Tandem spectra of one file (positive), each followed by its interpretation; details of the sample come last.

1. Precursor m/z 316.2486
55.055;1451 (C4H7+),
69.070;2150 (C5H9+),
81.070;2920 (C6H9+),
83.086;7803 (C6H11+),
85.065;873 (C5H9O+),
95.086;2986 (C7H11+),
101.060;2500 (C5H9O2+),
107.086;1359 (C8H11+),
109.101;3525 (C8H13+),
121.101;1201 (C9H13+),
123.117;10000 (C9H15+),
124.121;1060,
163.148;1520 (C12H19+),
275.210;1414
-> Ion formula C17H34NO4+; adduct and structure open. Retention 6.0 min.

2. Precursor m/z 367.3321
69.070;603 (C5H9+),
81.070;654 (C6H9+),
90.977;959,
95.086;814 (C7H11+),
109.101;969 (C8H13+),
111.081;698 (C7H11O+),
121.101;666 (C9H13+),
123.042;873,
123.081;980 (C8H11O+),
183.186;6875 (C11H23N2+),
184.189;849,
349.321;4561 (C22H41N2O+ loss of H2O),
350.326;833,
367.332;10000 (precursor)
-> Ion formula C22H43N2O2+; adduct and structure open. Retention 5.8 min.

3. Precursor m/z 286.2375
57.070;2130 (C4H9+),
69.070;2075 (C5H9+),
81.070;2305 (C6H9+),
83.086;2042 (C6H11+),
85.065;1676 (C5H9O+),
85.102;1920 (C6H13+),
95.086;4041 (C7H11+),
109.101;3235 (C8H13+),
121.102;2131 (C9H13+),
123.117;3398 (C9H15+),
251.201;10000 (C16H27O2+ loss of H2O + NH3),
252.204;2949,
269.211;4583 (C16H29O3+ loss of NH3),
269.259;2351
-> Likely formula C16H28O3 ([M+NH4]+, ion C16H32NO3+). Retention 6.3 min.

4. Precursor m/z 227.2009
69.070;6919 (C5H9+),
81.070;2311 (C6H9+),
83.086;3396 (C6H11+),
85.065;1858 (C5H9O+),
90.977;2908,
95.086;9580 (C7H11+),
107.086;3445 (C8H11+),
109.101;10000 (C8H13+),
121.101;5581 (C9H13+),
123.117;4329 (C9H15+),
135.117;4368,
149.133;4758 (C11H17+ loss of C3H10O2),
151.148;9209 (C11H19+ loss of C3H8O2),
191.180;5889 (C14H23+ loss of 2 H2O)
-> Likely formula C14H26O2 ([M+H]+, ion C14H27O2+). Retention 5.9 min.

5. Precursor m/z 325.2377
57.070;3047 (C4H9+),
69.070;5459 (C5H9+),
83.086;3958 (C6H11+),
95.086;4309 (C7H11+),
97.101;4480 (C7H13+),
109.101;4421 (C8H13+),
113.060;2866 (C6H9O2+),
121.102;4160 (C9H13+),
137.097;5166 (C9H13O+),
151.148;3984 (C11H19+),
177.128;3298 (C12H17O+),
261.222;5923 (C18H29O+ loss of CH2O2 + H2O),
289.216;10000 (C19H29O2+ loss of 2 H2O),
307.227;3184 (C19H31O3+ loss of H2O)
-> Ion formula C19H33O4+; adduct and structure open. Retention 6.2 min.

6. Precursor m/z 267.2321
69.070;1843 (C5H9+),
81.070;1120 (C6H9+),
83.086;1973 (C6H11+),
85.065;2104 (C5H9O+),
95.086;3643 (C7H11+),
107.086;2991 (C8H11+),
109.101;10000 (C8H13+),
121.101;2415 (C9H13+),
123.117;3938 (C9H15+),
127.112;1544 (C8H15O+),
135.117;3440 (C10H15+),
151.148;1098 (C11H19+),
191.180;2159 (C14H23+ loss of C3H8O2),
231.211;1730 (C17H27+ loss of 2 H2O)
-> Likely formula C17H30O2 ([M+H]+, ion C17H31O2+). Retention 5.8 min.

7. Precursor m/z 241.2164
57.070;3518 (C4H9+),
69.070;8369 (C5H9+),
73.040;8973,
81.070;3727 (C6H9+),
83.086;6604 (C6H11+),
95.086;7480 (C7H11+),
97.101;4409 (C7H13+),
100.112;3384,
109.101;10000 (C8H13+),
121.101;4002 (C9H13+),
123.117;5293 (C9H15+),
159.969;3527,
198.222;3316,
205.195;4102 (C15H25+ loss of 2 H2O)
-> Ion formula C15H29O2+; adduct and structure open. Retention 6.4 min.

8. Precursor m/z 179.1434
95.086;2070 (C7H11+ loss of C5H8O),
109.101;756 (C8H13+ loss of C4H6O),
111.969;4099,
113.964;1218,
116.972;769,
119.086;540 (C9H11+ loss of C3H8O),
121.065;559 (C8H9O+ loss of C4H10),
123.081;9399 (C8H11O+ loss of C4H8),
124.084;770,
129.979;1348,
137.097;1168 (C9H13O+ loss of C3H6),
139.964;803,
157.974;937,
179.143;10000 (precursor)
-> Ion formula C12H19O+; adduct and structure open. Retention 5.9 min.

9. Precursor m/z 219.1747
57.070;2195 (C4H9+),
58.074;75,
82.945;127,
90.977;298,
119.086;137 (C9H11+),
123.081;89 (C8H11O+ loss of C7H12),
133.102;77,
135.081;129 (C9H11O+ loss of C6H12),
135.117;76,
161.133;177 (C12H17+ loss of C3H6O),
163.112;589 (C11H15O+ loss of C4H8),
177.128;94 (C12H17O+ loss of C3H6),
203.144;327 (C14H19O+ loss of CH4),
219.175;10000 (precursor)
-> Ion formula C15H23O+; adduct and structure open. Retention 6.2 min.

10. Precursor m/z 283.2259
69.070;6157 (C5H9+),
81.070;3076 (C6H9+),
83.086;2477 (C6H11+),
85.065;2380 (C5H9O+),
95.086;6411 (C7H11+),
97.065;2888 (C6H9O+),
109.101;5986 (C8H13+),
111.117;3210 (C8H15+),
123.081;4102 (C8H11O+),
123.117;2866 (C9H15+),
149.133;3274 (C11H17+),
151.148;6621,
189.164;2328,
265.216;10000 (C17H29O2+ loss of H2O)
-> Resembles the [M+H-H2O]+ spectrum of FA 16:1 (m/z 237.2213); the precursor differs by +CH2O2. Ion formula C17H31O3+. The formula is firmer than the structure. Retention 5.9 min.

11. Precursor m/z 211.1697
57.070;4033 (C4H9+),
69.070;4976 (C5H9+),
81.070;3542 (C6H9+),
83.086;3716 (C6H11+),
85.029;4519 (C4H5O2+),
95.086;6831 (C7H11+),
97.101;3760 (C7H13+),
99.044;10000 (C5H7O2+),
107.086;3750 (C8H11+),
109.101;4595 (C8H13+),
139.123;7031,
141.139;4717,
167.155;8745,
211.170;8813 (precursor)
-> Ion formula C13H23O2+; adduct and structure open. Retention 6.3 min.

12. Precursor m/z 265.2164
69.070;10000 (C5H9+),
81.070;3064 (C6H9+),
83.086;2395 (C6H11+),
95.086;7451 (C7H11+),
97.065;4248 (C6H9O+),
109.101;8555 (C8H13+),
111.117;3625 (C8H15+),
119.086;2382 (C9H11+),
123.081;4951 (C8H11O+),
123.117;2874 (C9H15+),
149.133;3745 (C11H17+),
151.148;7505 (C11H19+),
189.164;2202 (C14H21+ loss of C3H8O2),
265.216;6416 (precursor)
-> Ion formula C17H29O2+; adduct and structure open. Retention 5.9 min.

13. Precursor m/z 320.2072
55.055;2246 (C4H7+),
57.034;3354 (C3H5O+),
59.050;2556 (C3H7O+),
69.070;2720 (C5H9+),
73.065;10000 (C4H9O+),
85.065;2881 (C5H9O+),
89.060;3115 (C4H9O2+),
97.065;4553 (C6H9O+),
107.070;2764 (C4H11O3+),
115.076;4067 (C6H11O2+),
123.081;2008 (C8H11O+),
131.071;2676 (C6H11O3+),
141.091;2063 (C8H13O2+),
173.118;2449 (C9H17O3+)
-> Ion formula C15H30NO6+; adduct and structure open. Retention 6.0 min.

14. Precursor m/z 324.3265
57.070;4080 (C4H9+),
60.045;3008 (C2H6NO+),
69.070;6226 (C5H9+),
71.086;2886 (C5H11+),
83.086;6729 (C6H11+),
97.101;4446 (C7H13+),
109.102;3840 (C8H13+),
111.117;2847 (C8H15+),
219.175;2693,
261.222;2957,
279.232;2720,
282.316;3787 (C19H40N+ loss of C2H2O),
289.217;4199,
324.326;10000 (precursor)
-> Ion formula C21H42NO+; adduct and structure open. Retention 6.2 min.

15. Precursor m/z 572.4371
57.070;391,
87.044;605 (C4H7O2+),
89.060;10000 (C4H9O2+),
90.063;382,
90.977;457,
133.086;6997 (C6H13O3+),
134.090;625,
177.113;1609 (C8H17O4+),
327.202;461 (C14H31O8+),
358.953;409,
415.254;1313 (C18H39O10+),
444.005;420,
517.749;383,
539.994;378
-> Likely formula C28H58O10 ([M+NH4]+, ion C28H62NO10+). Likely class: Organooxygen compounds. Retention 6.2 min.
Chance of each structure for C28H58O10 [M+NH4]+: CCCCCCCCCCOCCOCCOCCOCCOCCOCCOCCOCCOCCO (13%); CCCCCCC(CCC)OCCOCCOCCOCCOCCOCCOCCOCCOCCO (5%); CCCCCCCCC(C)OCCOCCOCCOCCOCCOCCOCCOCCOCCO (in silico) (4%); none of these (78%)

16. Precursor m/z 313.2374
69.070;2258 (C5H9+),
81.070;2189 (C6H9+),
83.086;2581 (C6H11+),
95.086;4038 (C7H11+),
97.065;1968 (C6H9O+),
107.086;2085 (C8H11+),
109.101;10000 (C8H13+),
121.101;3013 (C9H13+),
123.081;3235 (C8H11O+),
123.117;3818 (C9H15+),
125.096;2122 (C8H13O+),
149.133;2102 (C11H17+),
151.148;1703 (C11H19+),
231.211;1898 (C17H27+ loss of CH6O4)
-> Ion formula C18H33O4+; adduct and structure open. Retention 5.8 min.

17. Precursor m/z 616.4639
57.070;1113 (C4H9+),
71.086;1614 (C5H11+),
73.065;725 (C4H9O+),
85.101;2151 (C6H13+),
87.044;642 (C4H7O2+),
89.060;10000 (C4H9O2+),
90.063;365,
117.091;577 (C6H13O2+),
131.071;349 (C6H11O3+),
133.086;4619 (C6H13O3+),
134.090;248,
177.113;1284 (C8H17O4+),
229.217;607 (C14H29O2+),
273.243;302 (C16H33O3+)
-> Level 3: related to the [M+NH4]+ ion of Polidocanol, CCCCCCCCCCCCOCCOCCOCCOCCOCCOCCOCCOCCOCCO, with +O (+15.9949 Da). Likely C30H62O11, observed as [M+NH4]+. Likely change: an extra oxygen (hydroxylated or oxidized form). The scaffold is a hypothesis. Retention 6.3 min.

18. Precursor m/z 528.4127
57.070;213,
87.044;399,
89.060;10000 (C4H9O2+),
90.063;372,
91.891;305,
123.081;201,
133.086;6372 (C6H13O3+),
134.090;516,
177.112;1449 (C8H17O4+),
221.139;244,
283.175;350,
327.202;446 (C14H31O8+),
371.228;2255 (C16H35O9+),
372.232;403
-> Likely formula C26H54O9 ([M+NH4]+, ion C26H58NO9+). Likely class: Organooxygen compounds. Retention 6.2 min.
Chance of each structure for C26H54O9 [M+NH4]+: CCCCCCCCCCOCCOCCOCCOCCOCCOCCOCCOCCO (12%); CCCCCCC(CCC)OCCOCCOCCOCCOCCOCCOCCOCCO (7%); CCCCCCCCC(C)OCCOCCOCCOCCOCCOCCOCCOCCO (in silico) (4%); none of these (77%)

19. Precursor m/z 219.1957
55.055;2810 (C4H7+),
57.070;5195 (C4H9+),
59.050;329,
73.065;375,
82.945;188,
83.086;1429 (C6H11+),
89.060;10000,
90.063;453,
90.977;710,
101.096;2537 (C6H13O+),
107.070;1874 (C4H11O3+),
142.123;363,
145.123;728 (C8H17O2+ loss of C4H10O),
163.133;483 (C8H19O3+ loss of C4H8)
-> Ion formula C12H27O3+; adduct and structure open. Retention 6.1 min.

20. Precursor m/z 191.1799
55.055;833 (C4H7+),
69.070;1658 (C5H9+),
83.086;2380 (C6H11+),
93.070;1339 (C7H9+ loss of C7H14),
95.086;3320 (C7H11+ loss of C7H12),
97.101;1373 (C7H13+ loss of C7H10),
107.086;3672 (C8H11+ loss of C6H12),
109.101;2484 (C8H13+ loss of C6H10),
121.102;6655 (C9H13+ loss of C5H10),
122.105;778,
128.020;2766,
135.117;7500 (C10H15+ loss of C4H8),
149.133;2163 (C11H17+ loss of C3H6),
191.180;10000 (precursor)
-> Ion formula C14H23+; adduct and structure open. Retention 5.9 min.

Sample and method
Mass spectrometer: Q Exactive
Run type: blank
Title: Nicotine Feeding Response Metabolomics
MassIVE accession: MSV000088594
